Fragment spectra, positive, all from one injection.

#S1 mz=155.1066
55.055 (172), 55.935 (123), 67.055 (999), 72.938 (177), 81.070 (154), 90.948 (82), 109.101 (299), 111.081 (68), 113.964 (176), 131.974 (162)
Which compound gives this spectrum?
Ion C9H15O2+, likely [M+H]+ of C9H14O2; structure open. (p = 0.90). Retention 552 s.
Assigned peaks: m/z 111.081 C7H11O+ (loss of C2H4O); m/z 109.101 C8H13+ (loss of CH2O2); m/z 81.070 C6H9+ (loss of C3H6O2); m/z 67.055 C5H7+ (loss of C4H8O2); m/z 55.055 C4H7+ (loss of C5H8O2)

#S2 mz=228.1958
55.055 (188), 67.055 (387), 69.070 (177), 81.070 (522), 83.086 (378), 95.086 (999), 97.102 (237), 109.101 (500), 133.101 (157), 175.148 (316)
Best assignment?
Ion formula C13H26NO2+; adduct and structure open. (p = 1.00). Retention 557 s.
Assigned peaks: m/z 175.148 C13H19+ (loss of 2 H2O + NH3); m/z 133.101 C10H13+ (loss of C3H13NO2); m/z 109.101 C8H13+ (loss of C5H13NO2); m/z 97.102 C7H13+ (loss of C6H13NO2); m/z 95.086 C7H11+ (loss of C6H15NO2); m/z 83.086 C6H11+ (loss of C7H15NO2); m/z 81.070 C6H9+ (loss of C7H17NO2); m/z 69.070 C5H9+ (loss of C8H17NO2); m/z 67.055 C5H7+ (loss of C8H19NO2); m/z 55.055 C4H7+ (loss of C9H19NO2)

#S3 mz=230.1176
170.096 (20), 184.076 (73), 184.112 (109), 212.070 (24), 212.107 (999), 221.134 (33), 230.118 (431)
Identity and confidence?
Ion formula C14H16NO2+; adduct and structure open. (p = 0.99). Retention 545 s.
Assigned peaks: m/z 230.118 C14H16NO2+ (precursor); m/z 212.107 C14H14NO+ (loss of H2O); m/z 184.112 C13H14N+ (loss of CH2O2); m/z 184.076 C12H10NO+ (loss of C2H6O)

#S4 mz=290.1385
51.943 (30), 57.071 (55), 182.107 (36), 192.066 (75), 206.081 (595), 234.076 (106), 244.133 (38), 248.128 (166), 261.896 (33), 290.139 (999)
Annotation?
Ion C16H20NO4+, likely [M+H]+ of C16H19NO4; structure open. (p = 0.87). Retention 560 s.
Assigned peaks: m/z 290.139 C16H20NO4+ (precursor); m/z 248.128 C14H18NO3+ (loss of C2H2O); m/z 244.133 C15H18NO2+ (loss of CH2O2); m/z 234.076 C12H12NO4+ (loss of C4H8); m/z 206.081 C11H12NO3+ (loss of C5H8O); m/z 192.066 C10H10NO3+ (loss of C6H10O); m/z 57.071 C4H9+

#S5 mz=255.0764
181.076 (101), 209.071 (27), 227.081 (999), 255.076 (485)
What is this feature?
Ion C14H11N2O3+, likely [M+H]+ of C14H10N2O3; structure open. (p = 1.00). Retention 519 s.
Candidates for C14H10N2O3 [M+H]+, with the chance of each: 9H-Pyrido(3,4-b)indole-3-carboxylic acid, 1-acetyl-, CC(=O)c1nc(C(=O)O)cc2c1[nH]c1ccccc12 15%; O=C(O)c1cc2c([nH]c3ccccc32)c(C=CO)n1 (in silico) 5%; 5-methyl-4-oxo-1H-1,10-phenanthroline-2-carboxylic acid, Cc1cc2cccnc2c2[nH]c(C(=O)O)cc(=O)c12 3%; not listed 77%
Assigned peaks: m/z 255.076 C14H11N2O3+ (precursor); m/z 227.081 C13H11N2O2+ (loss of CO); m/z 181.076 C12H9N2+ (loss of C2H2O3)

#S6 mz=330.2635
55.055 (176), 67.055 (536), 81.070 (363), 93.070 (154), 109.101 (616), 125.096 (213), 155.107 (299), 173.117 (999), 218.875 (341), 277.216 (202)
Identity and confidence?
Ion C18H36NO4+, likely [M+NH4]+ of C18H32O4; structure open. (p = 0.94). Retention 514 s.
Assigned peaks: m/z 277.216 C18H29O2+ (loss of 2 H2O + NH3); m/z 173.117 C9H17O3+ (loss of C9H19NO); m/z 155.107 C9H15O2+ (loss of C9H21NO2); m/z 125.096 C8H13O+; m/z 109.101 C8H13+; m/z 93.070 C7H9+; m/z 81.070 C6H9+; m/z 67.055 C5H7+; m/z 55.055 C4H7+

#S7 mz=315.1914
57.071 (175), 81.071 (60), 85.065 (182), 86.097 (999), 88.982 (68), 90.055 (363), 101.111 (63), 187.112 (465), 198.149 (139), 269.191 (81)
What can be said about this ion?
Ion C15H27N2O5+, likely [M+H]+ of C15H26N2O5; structure open. Likely class: Carboxylic acids and derivatives. (p = 0.94). Retention 526 s.
Assigned peaks: m/z 198.149 C11H20NO2+ (loss of C4H7NO3); m/z 187.112 C13H15O+ (loss of C2H12N2O4); m/z 90.055 C3H8NO2+; m/z 86.097 C5H12N+; m/z 85.065 C5H9O+; m/z 81.071 C6H9+; m/z 57.071 C4H9+

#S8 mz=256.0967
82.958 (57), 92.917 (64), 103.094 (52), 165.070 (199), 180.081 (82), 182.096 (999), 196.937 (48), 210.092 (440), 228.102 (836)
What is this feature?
Ion C15H14NO3+, likely [M+H]+ of C15H13NO3; structure open. (p = 0.80). Retention 535 s.
Candidates for C15H13NO3 [M+H]+, with the chance of each: O=Cc1ccc2n1C(Cc1ccccc1)C(=O)OC2 16%; not listed 84%
Assigned peaks: m/z 228.102 C14H14NO2+ (loss of CO); m/z 210.092 C14H12NO+ (loss of CH2O2); m/z 182.096 C13H12N+ (loss of C2H2O3); m/z 180.081 C13H10N+ (loss of C2H4O3); m/z 165.070 C13H9+ (loss of C2H5NO3)

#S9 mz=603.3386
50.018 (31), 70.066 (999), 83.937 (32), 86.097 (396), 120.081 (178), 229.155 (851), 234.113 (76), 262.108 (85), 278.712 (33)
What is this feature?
Ion formula C31H47N4O8+; adduct and structure open. Likely class: Polypeptides. (p = 0.98). Retention 516 s.
Assigned peaks: m/z 262.108 C14H16NO4+; m/z 234.113 C13H16NO3+; m/z 229.155 C11H21N2O3+; m/z 120.081 C8H10N+; m/z 86.097 C5H12N+; m/z 70.066 C4H8N+

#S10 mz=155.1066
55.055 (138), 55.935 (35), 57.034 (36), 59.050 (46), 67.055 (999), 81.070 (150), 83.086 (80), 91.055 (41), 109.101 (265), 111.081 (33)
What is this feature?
Ion C9H15O2+, likely [M+H]+ of C9H14O2; structure open. (p = 0.92). Retention 515 s.
Assigned peaks: m/z 109.101 C8H13+ (loss of CH2O2); m/z 91.055 C7H7+ (loss of C2H8O2); m/z 83.086 C6H11+ (loss of C3H4O2); m/z 81.070 C6H9+ (loss of C3H6O2); m/z 67.055 C5H7+ (loss of C4H8O2); m/z 59.050 C3H7O+ (loss of C6H8O); m/z 55.055 C4H7+ (loss of C5H8O2)

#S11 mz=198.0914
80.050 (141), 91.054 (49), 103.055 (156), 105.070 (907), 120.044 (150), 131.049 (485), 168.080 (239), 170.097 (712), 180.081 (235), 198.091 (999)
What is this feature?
Ion formula C13H12NO+; adduct and structure open. (p = 0.99). Retention 517 s.
Assigned peaks: m/z 198.091 C13H12NO+ (precursor); m/z 180.081 C13H10N+ (loss of H2O); m/z 170.097 C12H12N+ (loss of CO); m/z 168.080 C12H10N+ (loss of CH2O); m/z 131.049 C9H7O+ (loss of C4H5N); m/z 120.044 C7H6NO+ (loss of C6H6); m/z 105.070 C8H9+ (loss of C5H3NO); m/z 103.055 C8H7+ (loss of C5H5NO); m/z 91.054 C7H7+ (loss of C6H5NO); m/z 80.050 C5H6N+ (loss of C8H6O)

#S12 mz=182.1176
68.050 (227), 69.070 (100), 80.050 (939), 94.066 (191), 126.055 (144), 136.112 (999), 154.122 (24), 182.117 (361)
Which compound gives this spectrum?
Ion formula C10H16NO2+; adduct and structure open. Likely class: Carboxylic acids and derivatives. Possibly formed in the source. (p = 1.00). Retention 518 s.
Assigned peaks: m/z 182.117 C10H16NO2+ (precursor); m/z 136.112 C9H14N+ (loss of CH2O2); m/z 126.055 C6H8NO2+ (loss of C4H8); m/z 94.066 C6H8N+ (loss of C4H8O2); m/z 80.050 C5H6N+ (loss of C5H10O2); m/z 69.070 C5H9+ (loss of C5H7NO2); m/z 68.050 C4H6N+ (loss of C6H10O2)

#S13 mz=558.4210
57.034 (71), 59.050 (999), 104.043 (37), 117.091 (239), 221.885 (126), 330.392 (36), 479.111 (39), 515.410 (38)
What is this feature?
C27H56O10, seen as [M+NH4]+; assigned to PPG (9), CC(O)COC(C)COC(C)COC(C)COC(C)COC(C)COC(C)COC(C)COC(C)CO. Likely class: Organooxygen compounds. (p = 0.95). Retention 547 s.
Candidates for C27H56O10 [M+NH4]+, with the chance of each: PPG (9), CC(O)COC(C)COC(C)COC(C)COC(C)COC(C)COC(C)COC(C)COC(C)CO 95%; not listed 5%
Assigned peaks: m/z 117.091 C6H13O2+; m/z 59.050 C3H7O+; m/z 57.034 C3H5O+

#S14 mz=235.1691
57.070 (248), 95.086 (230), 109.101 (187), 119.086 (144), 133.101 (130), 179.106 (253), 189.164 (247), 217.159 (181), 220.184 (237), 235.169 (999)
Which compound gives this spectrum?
Ion C15H23O2+, likely [M+H]+ of C15H22O2; structure open. Likely class: Prenol lipids. (p = 0.91). Retention 552 s.
Candidates for C15H22O2 [M+H]+, with the chance of each: Valerenic acid, CC(=CC1CCC(C)C2CCC(C)=C12)C(=O)O 48%; Isocostic acid, C=C(C(=O)O)C1CCC2(C)CCCC(C)=C2C1 6%; Bakkenolide A, C=C1COC(=O)C12CC1CCCC(C)C1(C)C2 6%; not listed 40%
Assigned peaks: m/z 235.169 C15H23O2+ (precursor); m/z 217.159 C15H21O+ (loss of H2O); m/z 189.164 C14H21+ (loss of CH2O2); m/z 179.106 C11H15O2+ (loss of C4H8); m/z 133.101 C10H13+ (loss of C5H10O2); m/z 119.086 C9H11+ (loss of C6H12O2); m/z 109.101 C8H13+ (loss of C7H10O2); m/z 95.086 C7H11+ (loss of C8H12O2); m/z 57.070 C4H9+ (loss of C11H14O2)

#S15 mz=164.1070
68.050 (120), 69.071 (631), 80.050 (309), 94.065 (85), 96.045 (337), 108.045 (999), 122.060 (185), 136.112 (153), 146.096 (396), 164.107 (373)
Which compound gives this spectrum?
Ion formula C10H14NO+; adduct and structure open. Possibly formed in the source. (p = 1.00). Retention 516 s.
Assigned peaks: m/z 164.107 C10H14NO+ (precursor); m/z 146.096 C10H12N+ (loss of H2O); m/z 136.112 C9H14N+ (loss of CO); m/z 122.060 C7H8NO+ (loss of C3H6); m/z 108.045 C6H6NO+ (loss of C4H8); m/z 96.045 C5H6NO+ (loss of C5H8); m/z 94.065 C6H8N+ (loss of C4H6O); m/z 80.050 C5H6N+ (loss of C5H8O); m/z 69.071 C5H9+ (loss of C5H5NO); m/z 68.050 C4H6N+ (loss of C6H8O)

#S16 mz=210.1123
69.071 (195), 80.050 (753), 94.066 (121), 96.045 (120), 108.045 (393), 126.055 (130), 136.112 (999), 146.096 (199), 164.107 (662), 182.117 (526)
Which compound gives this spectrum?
Ion C11H16NO3+, likely [M+H]+ of C11H15NO3; structure open. Likely class: Carboxylic acids and derivatives. (p = 1.00). Retention 514 s.
Candidates for C11H15NO3 [M+H]+, with the chance of each: 2-(2-formylpyrrol-1-yl)-4-methylpentanoic acid, CC(C)CC(C(=O)O)n1cccc1C=O 24%; 2-(2-formylpyrrol-1-yl)-3-methylpentanoic acid, CCC(C)C(C(=O)O)n1cccc1C=O 15%; 6-(5-formyl-1H-pyrrol-2-yl)hexanoic acid, O=Cc1ccc(CCCCCC(=O)O)[nH]1 5%; not listed 56%
Assigned peaks: m/z 182.117 C10H16NO2+ (loss of CO); m/z 164.107 C10H14NO+ (loss of CH2O2); m/z 146.096 C10H12N+ (loss of CH2O2 + H2O); m/z 136.112 C9H14N+ (loss of C2H2O3); m/z 126.055 C6H8NO2+ (loss of C5H8O); m/z 108.045 C6H6NO+ (loss of C5H10O2); m/z 96.045 C5H6NO+ (loss of C6H10O2); m/z 94.066 C6H8N+ (loss of C5H8O3); m/z 80.050 C5H6N+ (loss of C6H10O3); m/z 69.071 C5H9+ (loss of C6H7NO3)

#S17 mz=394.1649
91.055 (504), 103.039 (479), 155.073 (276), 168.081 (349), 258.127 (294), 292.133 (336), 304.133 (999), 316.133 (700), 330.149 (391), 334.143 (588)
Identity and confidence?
Ion C23H24NO5+, likely [M+H]+ of C23H23NO5; structure open. (p = 0.75). Retention 538 s.
Assigned peaks: m/z 334.143 C21H20NO3+ (loss of C2H4O2); m/z 330.149 C22H20NO2+ (loss of CH2O2 + H2O); m/z 316.133 C21H18NO2+ (loss of C2H6O3); m/z 304.133 C20H18NO2+ (loss of C3H6O3); m/z 292.133 C19H18NO2+ (loss of C4H6O3); m/z 168.081 C12H10N+; m/z 155.073 C11H9N+•; m/z 103.039 C4H7O3+; m/z 91.055 C7H7+

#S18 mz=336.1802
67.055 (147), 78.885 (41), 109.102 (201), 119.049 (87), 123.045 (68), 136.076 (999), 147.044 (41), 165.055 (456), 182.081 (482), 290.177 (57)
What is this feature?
Ion C18H26NO5+, likely [M+H]+ of C18H25NO5; structure open. Likely class: Carboxylic acids and derivatives. (p = 0.99). Retention 534 s.
Candidates for C18H25NO5 [M+H]+, with the chance of each: 3-(4-hydroxyphenyl)-2-(3-oxononanoylamino)propanoic acid, CCCCCCC(=O)CC(=O)NC(Cc1ccc(O)cc1)C(=O)O 19%; CC(=O)CCCCCCC(=O)NC(Cc1ccc(O)cc1)C(=O)O (in silico) 9%; not listed 72%
Assigned peaks: m/z 182.081 C9H12NO3+ (loss of C9H14O2); m/z 165.055 C9H9O3+ (loss of C9H17NO2); m/z 147.044 C9H7O2+ (loss of C9H19NO3); m/z 136.076 C8H10NO+; m/z 123.045 C7H7O2+; m/z 119.049 C8H7O+; m/z 109.102 C8H13+; m/z 67.055 C5H7+

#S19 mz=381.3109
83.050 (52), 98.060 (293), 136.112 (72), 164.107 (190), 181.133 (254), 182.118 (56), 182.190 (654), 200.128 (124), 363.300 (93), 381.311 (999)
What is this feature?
Ion C22H41N2O3+, likely [M+H]+ of C22H40N2O3; structure open. (p = 0.87). Retention 555 s.
Candidates for C22H40N2O3 [M+H]+, with the chance of each: CC1(C)CC2(CC(C)(C)N1O)OC1(CCCCCCCCCCC1)NC2=O 29%; CC1(C)CC2(CC(C)(CO)N1)OC1(CCCCCCCCCCC1)NC2=O (in silico) 4%; not listed 67%
Assigned peaks: m/z 381.311 C22H41N2O3+ (precursor); m/z 363.300 C22H39N2O2+ (loss of H2O); m/z 200.128 C10H18NO3+ (loss of C12H23N); m/z 182.190 C12H24N+ (loss of C10H17NO3); m/z 182.118 C10H16NO2+ (loss of C12H25NO); m/z 181.133 C10H17N2O+; m/z 164.107 C10H14NO+; m/z 136.112 C9H14N+; m/z 98.060 C5H8NO+; m/z 83.050 C5H7O+

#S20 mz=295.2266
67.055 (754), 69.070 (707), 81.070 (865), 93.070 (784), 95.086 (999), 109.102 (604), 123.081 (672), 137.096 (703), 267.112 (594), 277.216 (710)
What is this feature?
Ion formula C18H31O3+; adduct and structure open. (p = 1.00). Retention 550 s.
Assigned peaks: m/z 277.216 C18H29O2+ (loss of H2O); m/z 137.096 C9H13O+ (loss of C9H18O2); m/z 123.081 C8H11O+ (loss of C10H20O2); m/z 109.102 C8H13+ (loss of C10H18O3); m/z 95.086 C7H11+; m/z 93.070 C7H9+; m/z 81.070 C6H9+; m/z 69.070 C5H9+; m/z 67.055 C5H7+

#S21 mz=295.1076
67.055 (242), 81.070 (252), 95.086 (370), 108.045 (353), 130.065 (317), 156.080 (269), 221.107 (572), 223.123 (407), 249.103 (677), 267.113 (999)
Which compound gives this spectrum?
Ion C17H15N2O3+, likely [M+H]+ of C17H14N2O3; structure open. (p = 0.88). Retention 556 s.
Candidates for C17H14N2O3 [M+H]+, with the chance of each: O=Cc1ccc2n1C(Cc1c[nH]c3ccccc13)C(=O)OC2 9%; O=Cc1ccc2n1C(C(=O)O)Cc1c([nH]c3ccccc13)C2 (in silico) 4%; not listed 87%
Assigned peaks: m/z 267.113 C16H15N2O2+ (loss of CO); m/z 249.103 C16H13N2O+ (loss of CH2O2); m/z 223.123 C15H15N2+ (loss of C2O3); m/z 221.107 C15H13N2+ (loss of C2H2O3); m/z 156.080 C11H10N+ (loss of C6H5NO3); m/z 130.065 C9H8N+ (loss of C8H7NO3); m/z 108.045 C6H6NO+ (loss of C11H9NO2); m/z 81.070 C6H9+; m/z 67.055 C5H7+

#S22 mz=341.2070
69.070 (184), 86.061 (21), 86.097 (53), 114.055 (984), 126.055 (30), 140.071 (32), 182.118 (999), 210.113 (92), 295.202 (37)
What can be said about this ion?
Ion C17H29N2O5+, likely [M+H]+ of C17H28N2O5; structure open. Likely class: Carboxylic acids and derivatives. (p = 0.90). Retention 542 s.
Assigned peaks: m/z 210.113 C11H16NO3+ (loss of C6H13NO2); m/z 182.118 C10H16NO2+ (loss of C7H13NO3); m/z 114.055 C5H8NO2+; m/z 86.097 C5H12N+; m/z 69.070 C5H9+

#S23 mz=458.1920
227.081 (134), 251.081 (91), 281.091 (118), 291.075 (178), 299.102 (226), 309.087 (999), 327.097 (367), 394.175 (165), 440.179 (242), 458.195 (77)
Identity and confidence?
Ion C23H28N3O7+, likely [M+H]+ of C23H27N3O7; structure open. (p = 0.95). Retention 516 s.
Assigned peaks: m/z 458.195 C23H28N3O7+ (precursor); m/z 394.175 C19H26N2O7+•; m/z 309.087 C17H13N2O4+ (loss of C6H15NO3); m/z 291.075 C14H13NO6+•; m/z 251.081 C15H11N2O2+

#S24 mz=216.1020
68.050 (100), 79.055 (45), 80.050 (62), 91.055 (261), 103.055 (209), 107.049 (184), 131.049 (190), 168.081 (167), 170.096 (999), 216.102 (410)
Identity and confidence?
Neutral formula C13H13NO2 ([M+H]+); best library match 3-phenyl-2-pyrrolylpropanoic acid, SMILES O=C(O)C(Cc1ccccc1)n1cccc1. (Phenylpropanoic acids). Retention 521 s.
Assigned peaks: m/z 216.102 C13H14NO2+ (precursor); m/z 170.096 C12H12N+ (loss of CH2O2); m/z 168.081 C12H10N+ (loss of CH4O2); m/z 131.049 C9H7O+ (loss of C4H7NO); m/z 107.049 C7H7O+ (loss of C6H7NO); m/z 103.055 C8H7+ (loss of C5H7NO2); m/z 91.055 C7H7+ benzyl/tropylium; m/z 80.050 C5H6N+ (loss of C8H8O2); m/z 79.055 C6H7+ (piece *c1ccccc1); m/z 68.050 C4H6N+ (piece *n1cccc1)

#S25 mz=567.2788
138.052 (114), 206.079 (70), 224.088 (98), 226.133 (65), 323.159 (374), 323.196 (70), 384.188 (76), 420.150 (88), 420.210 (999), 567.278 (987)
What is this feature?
Ion C28H40N4NaO7+, likely [M+Na]+ of C28H40N4O7; structure open. Likely class: Carboxylic acids and derivatives. (p = 0.94). Retention 546 s.
Assigned peaks: m/z 567.278 C28H40N4NaO7+ (precursor); m/z 420.210 C19H31N3NaO6+ (loss of C9H9NO); m/z 323.196 C17H27N2O4+; m/z 323.159 C14H24N2NaO5+; m/z 226.133 C12H17N3Na+; m/z 224.088 C6H14N3O6+; m/z 206.079 C9H13NNaO3+; m/z 138.052 C5H9NNaO2+

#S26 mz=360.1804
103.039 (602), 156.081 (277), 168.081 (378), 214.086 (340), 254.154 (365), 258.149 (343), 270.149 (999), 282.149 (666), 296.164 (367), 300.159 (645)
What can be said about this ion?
Ion C20H26NO5+, likely [M+H]+ of C20H25NO5; structure open. (p = 0.99). Retention 528 s.
Assigned peaks: m/z 300.159 C18H22NO3+ (loss of C2H4O2); m/z 296.164 C19H22NO2+ (loss of CH2O2 + H2O); m/z 282.149 C18H20NO2+ (loss of C2H6O3); m/z 270.149 C17H20NO2+ (loss of C3H6O3); m/z 258.149 C16H20NO2+ (loss of C4H6O3); m/z 254.154 C17H20NO+ (loss of C3H6O4); m/z 214.086 C13H12NO2+ (loss of C7H14O3); m/z 168.081 C12H10N+ (loss of C8H16O5); m/z 156.081 C11H10N+; m/z 103.039 C4H7O3+

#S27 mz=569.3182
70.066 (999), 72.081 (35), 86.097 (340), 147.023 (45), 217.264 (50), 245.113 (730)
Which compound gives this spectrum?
Ion formula C27H45N4O9+; adduct and structure open. (p = 0.94). Retention 533 s.
Assigned peaks: m/z 245.113 C10H17N2O5+; m/z 86.097 C5H12N+; m/z 70.066 C4H8N+

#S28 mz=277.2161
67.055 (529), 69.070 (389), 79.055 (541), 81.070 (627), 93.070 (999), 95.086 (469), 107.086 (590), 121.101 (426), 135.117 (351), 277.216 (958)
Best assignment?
Ion formula C18H29O2+; adduct and structure open. (p = 1.00). Retention 547 s.
Assigned peaks: m/z 277.216 C18H29O2+ (precursor); m/z 135.117 C10H15+ (loss of C8H14O2); m/z 121.101 C9H13+ (loss of C9H16O2); m/z 107.086 C8H11+ (loss of C10H18O2); m/z 95.086 C7H11+ (loss of C11H18O2); m/z 93.070 C7H9+ (loss of C11H20O2); m/z 81.070 C6H9+ (loss of C12H20O2); m/z 79.055 C6H7+ (loss of C12H22O2); m/z 69.070 C5H9+; m/z 67.055 C5H7+

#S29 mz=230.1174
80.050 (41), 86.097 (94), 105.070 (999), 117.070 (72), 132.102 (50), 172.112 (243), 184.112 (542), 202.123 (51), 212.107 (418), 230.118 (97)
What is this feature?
Ion C14H16NO2+, likely [M+H]+ of C14H15NO2; structure open. (p = 0.98). Retention 515 s.
Candidates for C14H15NO2 [M+H]+, with the chance of each: Ganodine, O=Cc1ccc(CO)n1CCc1ccccc1 30%; O=C(CO)c1cccn1CCc1ccccc1 (in silico) 6%; not listed 64%
Assigned peaks: m/z 230.118 C14H16NO2+ (precursor); m/z 212.107 C14H14NO+ (loss of H2O); m/z 202.123 C13H16NO+ (loss of CO); m/z 184.112 C13H14N+ (loss of CH2O2); m/z 172.112 C12H14N+ (loss of C2H2O2); m/z 117.070 C9H9+ (loss of C5H7NO2); m/z 105.070 C8H9+ (loss of C6H7NO2); m/z 80.050 C5H6N+ (loss of C9H10O2)

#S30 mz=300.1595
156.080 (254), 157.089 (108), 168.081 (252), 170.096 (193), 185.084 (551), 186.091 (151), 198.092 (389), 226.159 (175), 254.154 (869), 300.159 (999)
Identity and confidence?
Ion formula C18H22NO3+; adduct and structure open. Likely class: Carboxylic acids and derivatives. (p = 1.00). Retention 527 s.
Assigned peaks: m/z 300.159 C18H22NO3+ (precursor); m/z 254.154 C17H20NO+ (loss of CH2O2); m/z 226.159 C16H20N+ (loss of C2H2O3); m/z 198.092 C13H12NO+ (loss of C5H10O2); m/z 186.091 C12H12NO+ (loss of C6H10O2); m/z 185.084 C12H11NO+•; m/z 170.096 C12H12N+ (loss of C6H10O3); m/z 168.081 C12H10N+ (loss of C6H12O3); m/z 157.089 C11H11N+•; m/z 156.080 C11H10N+ (loss of C7H12O3)

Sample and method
Source: Botrytis cinerea
Mass spectrometer: Q Exactive HF
Study design: Native metabolomics of exometabolomes from Bacillus subtilis, Botrytis cinerea and their co-culture, probed with Bacillus extracellular matrix proteins. The design compares the co-culture with each monoculture to study antagonism.
Treatment: monoculture
Method: native metabolomics, Q Exactive HF
Dataset: 20220712- Native metabolomics
Repository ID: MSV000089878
